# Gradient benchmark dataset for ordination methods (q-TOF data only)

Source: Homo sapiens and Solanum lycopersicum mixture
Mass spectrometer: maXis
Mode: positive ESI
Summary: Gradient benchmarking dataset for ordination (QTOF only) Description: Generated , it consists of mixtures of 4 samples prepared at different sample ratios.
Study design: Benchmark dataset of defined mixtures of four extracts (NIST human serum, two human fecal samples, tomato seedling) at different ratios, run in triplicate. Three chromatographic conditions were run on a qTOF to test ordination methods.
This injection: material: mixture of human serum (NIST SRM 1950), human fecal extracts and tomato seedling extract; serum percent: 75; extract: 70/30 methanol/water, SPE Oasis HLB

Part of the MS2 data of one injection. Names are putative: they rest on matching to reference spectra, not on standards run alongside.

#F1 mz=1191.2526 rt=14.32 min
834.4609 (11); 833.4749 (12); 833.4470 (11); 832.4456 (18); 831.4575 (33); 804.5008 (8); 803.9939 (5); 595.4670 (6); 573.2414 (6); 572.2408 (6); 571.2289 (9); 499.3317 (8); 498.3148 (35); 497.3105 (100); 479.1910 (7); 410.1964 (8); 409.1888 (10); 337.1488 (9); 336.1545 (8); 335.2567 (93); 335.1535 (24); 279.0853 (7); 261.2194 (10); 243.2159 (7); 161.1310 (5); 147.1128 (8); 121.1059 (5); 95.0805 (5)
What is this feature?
Not annotated.

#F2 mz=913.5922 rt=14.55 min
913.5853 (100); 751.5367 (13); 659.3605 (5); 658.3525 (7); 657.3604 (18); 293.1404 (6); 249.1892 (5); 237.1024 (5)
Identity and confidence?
No annotation.

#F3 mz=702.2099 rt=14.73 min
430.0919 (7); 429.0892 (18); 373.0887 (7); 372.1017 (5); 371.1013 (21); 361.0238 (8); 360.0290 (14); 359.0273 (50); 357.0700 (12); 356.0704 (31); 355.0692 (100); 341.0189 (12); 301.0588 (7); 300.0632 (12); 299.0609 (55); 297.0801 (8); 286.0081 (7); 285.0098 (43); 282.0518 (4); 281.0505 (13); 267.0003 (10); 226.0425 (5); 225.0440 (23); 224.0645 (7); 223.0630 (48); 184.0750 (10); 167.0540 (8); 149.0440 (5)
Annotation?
Unknown.

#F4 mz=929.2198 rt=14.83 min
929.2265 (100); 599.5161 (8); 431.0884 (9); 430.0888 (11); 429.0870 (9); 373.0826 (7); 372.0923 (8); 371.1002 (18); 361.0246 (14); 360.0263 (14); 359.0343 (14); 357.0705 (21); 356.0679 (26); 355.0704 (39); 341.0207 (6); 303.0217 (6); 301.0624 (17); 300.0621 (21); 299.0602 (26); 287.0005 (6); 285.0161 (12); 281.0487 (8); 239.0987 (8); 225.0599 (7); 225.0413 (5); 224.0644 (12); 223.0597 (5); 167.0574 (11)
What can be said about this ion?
No annotation.

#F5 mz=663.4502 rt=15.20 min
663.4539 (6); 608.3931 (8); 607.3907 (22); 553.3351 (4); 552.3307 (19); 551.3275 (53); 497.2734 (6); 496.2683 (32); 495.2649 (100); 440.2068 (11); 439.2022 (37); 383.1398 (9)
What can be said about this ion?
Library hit: Tris(2,4-di-tert-butylphenyl)phosphate; C42H63O4P; [M+H]+; CC(C)(C)c1ccc(OP(=O)(Oc2ccc(C(C)(C)C)cc2C(C)(C)C)Oc2ccc(C(C)(C)C)cc2C(C)(C)C)c(C(C)(C)C)c1.
Peak formulas, by exact mass: m/z 383.1398 C22H24O4P+ | m/z 439.2022 C26H32O4P+ | m/z 495.2649 C30H40O4P+ | m/z 551.3275 C34H48O4P+ | m/z 607.3907 C38H56O4P+ | m/z 663.4539 C42H64O4P+ (precursor)
